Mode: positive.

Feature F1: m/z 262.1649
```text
m/z:213.112 | rel:52.6 | annotation:C11H17O4+ (loss of CH7NO)
m/z:199.096 | rel:46.0 | annotation:C10H15O4+ (loss of C2H9NO)
m/z:185.117 | rel:6.5 | annotation:C10H17O3+ (loss of C2H7NO2)
m/z:181.086 | rel:49.8 | annotation:C10H13O3+ (loss of C2H11NO2)
m/z:171.102 | rel:5.9 | annotation:C9H15O3+ (loss of C3H9NO2)
m/z:167.107 | rel:9.0 | annotation:C10H15O2+ (loss of C2H9NO3)
m/z:163.076 | rel:4.4 | annotation:C10H11O2+ (loss of C2H13NO3)
m/z:153.091 | rel:100.0 | annotation:C9H13O2+
m/z:135.080 | rel:12.3 | annotation:C9H11O+
m/z:125.096 | rel:18.2 | annotation:C8H13O+
m/z:107.086 | rel:14.0 | annotation:C8H11+
m/z:93.070 | rel:4.8 | annotation:C7H9+
```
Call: Ion C12H24NO5+, likely [M+NH4]+ of C12H20O5; structure open. (p = 0.99). Retention 434 s.
Candidates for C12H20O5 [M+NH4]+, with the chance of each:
dimethyl 4-oxodecanedioate, COC(=O)CCCCCC(=O)CCC(=O)OC 0.42
dimethyl 5-oxodecanedioate, COC(=O)CCCCC(=O)CCCC(=O)OC 0.04
other 0.54

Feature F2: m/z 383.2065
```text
m/z:351.181 | rel:100.0 | annotation:C19H27O6+ (loss of CH4O)
m/z:305.175 | rel:40.1 | annotation:C18H25O4+ (loss of C2H6O3)
m/z:305.138 | rel:44.4 | annotation:C17H21O5+ (loss of C3H10O2)
m/z:301.143 | rel:42.4 | annotation:C18H21O4+ (loss of C2H10O3)
m/z:287.164 | rel:42.9 | annotation:C18H23O3+ (loss of C2H8O4)
m/z:273.149 | rel:55.8 | annotation:C17H21O3+
m/z:259.133 | rel:47.1
m/z:255.139 | rel:76.7 | annotation:C17H19O2+
m/z:227.143 | rel:41.7
m/z:217.123 | rel:38.5 | annotation:C14H17O2+
m/z:213.127 | rel:42.5
m/z:207.138 | rel:40.9 | annotation:C13H19O2+
m/z:203.107 | rel:41.2 | annotation:C13H15O2+
m/z:199.112 | rel:40.5 | annotation:C14H15O+
m/z:157.101 | rel:47.8 | annotation:C12H13+
m/z:133.101 | rel:46.7 | annotation:C10H13+
m/z:119.086 | rel:42.4 | annotation:C9H11+
m/z:99.044 | rel:60.2 | annotation:C5H7O2+
```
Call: Ion C20H31O7+, likely [M+H]+ of C20H30O7; structure open. (p = 0.94). Retention 467 s.

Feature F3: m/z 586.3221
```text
m/z:491.262 | rel:25.4
m/z:473.254 | rel:45.1 | annotation:C27H37O7+
m/z:455.245 | rel:26.6 | annotation:C27H35O6+
m/z:287.166 | rel:27.0
m/z:237.149 | rel:27.4 | annotation:C14H21O3+
m/z:219.100 | rel:26.3
m/z:187.097 | rel:100.0 | annotation:C9H15O4+
m/z:183.102 | rel:38.0 | annotation:C10H15O3+
m/z:171.117 | rel:30.2 | annotation:C13H15+
m/z:169.086 | rel:40.9 | annotation:C9H13O3+
m/z:157.086 | rel:53.1 | annotation:C8H13O3+
m/z:155.070 | rel:28.3 | annotation:C8H11O3+
m/z:153.055 | rel:33.4 | annotation:C8H9O3+
m/z:133.101 | rel:37.6 | annotation:C10H13+
m/z:125.060 | rel:29.4 | annotation:C7H9O2+
m/z:111.044 | rel:45.5 | annotation:C6H7O2+
m/z:109.065 | rel:93.8 | annotation:C7H9O+
m/z:97.065 | rel:31.4 | annotation:C6H9O+
```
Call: Ion C29H48NO11+, likely [M+NH4]+ of C29H44O11; structure open. (p = 0.95). Retention 461 s.

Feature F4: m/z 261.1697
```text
m/z:229.143 | rel:4.2 | annotation:C12H21O4+ (loss of CH4O)
m/z:215.128 | rel:5.6 | annotation:C11H19O4+ (loss of C2H6O)
m/z:211.133 | rel:23.3 | annotation:C12H19O3+ (loss of CH6O2)
m/z:197.117 | rel:9.1 | annotation:C11H17O3+ (loss of C2H8O2)
m/z:183.138 | rel:9.3 | annotation:C11H19O2+ (loss of C2H6O3)
m/z:179.107 | rel:93.5 | annotation:C11H15O2+ (loss of C2H10O3)
m/z:161.096 | rel:39.9 | annotation:C11H13O+
m/z:151.112 | rel:41.7 | annotation:C10H15O+
m/z:143.086 | rel:8.5 | annotation:C11H11+
m/z:133.101 | rel:100.0 | annotation:C10H13+
m/z:119.086 | rel:8.8 | annotation:C9H11+
m/z:117.070 | rel:4.2 | annotation:C9H9+
m/z:109.101 | rel:9.6 | annotation:C8H13+
m/z:107.086 | rel:8.0 | annotation:C8H11+
m/z:105.070 | rel:8.9 | annotation:C8H9+
m/z:93.070 | rel:5.1 | annotation:C7H9+
m/z:91.054 | rel:14.6 | annotation:C7H7+
m/z:81.070 | rel:4.1 | annotation:C6H9+
```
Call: Ion C13H25O5+, likely [M+H]+ of C13H24O5; structure open. (p = 1.00). Retention 482 s.

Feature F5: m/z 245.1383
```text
m/z:245.138 | rel:14.0 | annotation:C12H21O5+ precursor
m/z:227.127 | rel:5.4
m/z:213.112 | rel:7.4 | annotation:C11H17O4+ (loss of CH4O)
m/z:199.096 | rel:24.5 | annotation:C10H15O4+ (loss of C2H6O)
m/z:185.117 | rel:5.7 | annotation:C10H17O3+ (loss of C2H4O2)
m/z:181.086 | rel:33.0 | annotation:C10H13O3+ (loss of C2H8O2)
m/z:171.102 | rel:7.3 | annotation:C9H15O3+ (loss of C3H6O2)
m/z:167.107 | rel:7.3 | annotation:C10H15O2+ (loss of C2H6O3)
m/z:163.112 | rel:6.8 | annotation:C11H15O+ (loss of CH6O4)
m/z:163.075 | rel:5.8 | annotation:C10H11O2+ (loss of C2H10O3)
m/z:153.091 | rel:100.0 | annotation:C9H13O2+ (loss of C3H8O3)
m/z:139.112 | rel:7.5 | annotation:C9H15O+
m/z:135.080 | rel:18.5 | annotation:C9H11O+
m/z:125.096 | rel:29.4 | annotation:C8H13O+
m/z:121.101 | rel:13.3 | annotation:C9H13+
m/z:107.086 | rel:21.5 | annotation:C8H11+
m/z:93.070 | rel:12.2 | annotation:C7H9+
m/z:79.054 | rel:5.9 | annotation:C6H7+
```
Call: Composition C12H21O5+; not identified further. (p = 1.00). Retention 433 s.

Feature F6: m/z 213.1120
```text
m/z:199.097 | rel:13.3 | annotation:C10H15O4+ (loss of CH2)
m/z:181.086 | rel:22.1 | annotation:C10H13O3+ (loss of CH4O)
m/z:171.102 | rel:4.4 | annotation:C9H15O3+ (loss of C2H2O)
m/z:163.076 | rel:9.7 | annotation:C10H11O2+ (loss of CH6O2)
m/z:153.091 | rel:100.0 | annotation:C9H13O2+ (loss of C2H4O2)
m/z:135.080 | rel:16.8 | annotation:C9H11O+ (loss of C2H6O3)
m/z:125.096 | rel:55.3 | annotation:C8H13O+ (loss of C3H4O3)
m/z:121.065 | rel:3.3 | annotation:C8H9O+ (loss of C3H8O3)
m/z:117.070 | rel:5.5
m/z:111.044 | rel:3.9
m/z:107.086 | rel:32.4 | annotation:C8H11+
m/z:93.070 | rel:10.3 | annotation:C7H9+
m/z:91.054 | rel:4.7 | annotation:C7H7+
m/z:81.070 | rel:3.4 | annotation:C6H9+
m/z:79.054 | rel:6.6 | annotation:C6H7+
```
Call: Level 3: related to the [M+H-H2O]+ ion of Genipin, COC(=O)C1=COC(O)C2C(CO)=CCC12, with +H4 (+4.0313 Da). That gives C11H17O4+. Suggests four more hydrogens. The scaffold is a hypothesis. May be an in-source fragment of F1. Retention 433 s.

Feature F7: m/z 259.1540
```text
m/z:245.139 | rel:100.0 | annotation:C12H21O5+ (loss of CH2)
m/z:227.128 | rel:28.2 | annotation:C12H19O4+ (loss of CH4O)
m/z:191.107 | rel:7.0 | annotation:C12H15O2+ (loss of CH8O3)
m/z:185.117 | rel:8.6 | annotation:C10H17O3+ (loss of C3H6O2)
m/z:181.122 | rel:13.5 | annotation:C11H17O2+ (loss of C2H6O3)
m/z:163.112 | rel:30.8 | annotation:C11H15O+ (loss of C2H8O4)
m/z:149.096 | rel:6.7 | annotation:C10H13O+
m/z:145.101 | rel:12.4 | annotation:C11H13+
m/z:139.112 | rel:31.6 | annotation:C9H15O+
m/z:135.117 | rel:16.6 | annotation:C10H15+
m/z:121.101 | rel:55.2 | annotation:C9H13+
m/z:119.086 | rel:8.5 | annotation:C9H11+
m/z:111.117 | rel:9.2 | annotation:C8H15+
m/z:107.086 | rel:8.1 | annotation:C8H11+
m/z:95.086 | rel:7.5 | annotation:C7H11+
m/z:93.070 | rel:13.3 | annotation:C7H9+
m/z:81.070 | rel:7.3 | annotation:C6H9+
m/z:79.054 | rel:9.8 | annotation:C6H7+
```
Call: Ion C13H23O5+, likely [M+H]+ of C13H22O5; structure open. (p = 0.96). Retention 434 s.

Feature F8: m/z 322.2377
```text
m/z:322.238 | rel:100.0 | annotation:C19H32NO3+ precursor
m/z:305.175 | rel:2.8
m/z:290.211 | rel:30.8 | annotation:C18H28NO2+ (loss of CH4O)
m/z:262.216 | rel:6.5 | annotation:C17H28NO+ (loss of C2H4O2)
m/z:254.212 | rel:60.9 | annotation:C15H28NO2+ (loss of C4H4O)
m/z:252.196 | rel:28.6 | annotation:C15H26NO2+ (loss of C4H6O)
m/z:198.149 | rel:13.4 | annotation:C11H20NO2+
m/z:186.149 | rel:30.3 | annotation:C10H20NO2+
m/z:184.133 | rel:38.5 | annotation:C10H18NO2+
m/z:166.159 | rel:5.6 | annotation:C11H20N+
m/z:152.107 | rel:2.8 | annotation:C9H14NO+
m/z:130.086 | rel:32.1 | annotation:C6H12NO2+
m/z:118.086 | rel:40.9 | annotation:C5H12NO2+
m/z:116.071 | rel:9.3 | annotation:C5H10NO2+
m/z:101.060 | rel:53.1 | annotation:C5H9O2+
m/z:98.060 | rel:6.8 | annotation:C5H8NO+
m/z:84.081 | rel:5.6 | annotation:C5H10N+
m/z:84.045 | rel:3.0 | annotation:C4H6NO+
```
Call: Ion C19H32NO3+, likely [M+H]+ of C19H31NO3; structure open. (p = 0.75). Retention 488 s.

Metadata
Source given for the study: environmental samples
Instrument: Q Exactive
Material: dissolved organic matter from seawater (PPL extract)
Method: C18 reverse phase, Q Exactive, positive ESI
Extract: solid phase extraction (PPL), methanol
Study: Lab ETNP 2017 and 2018
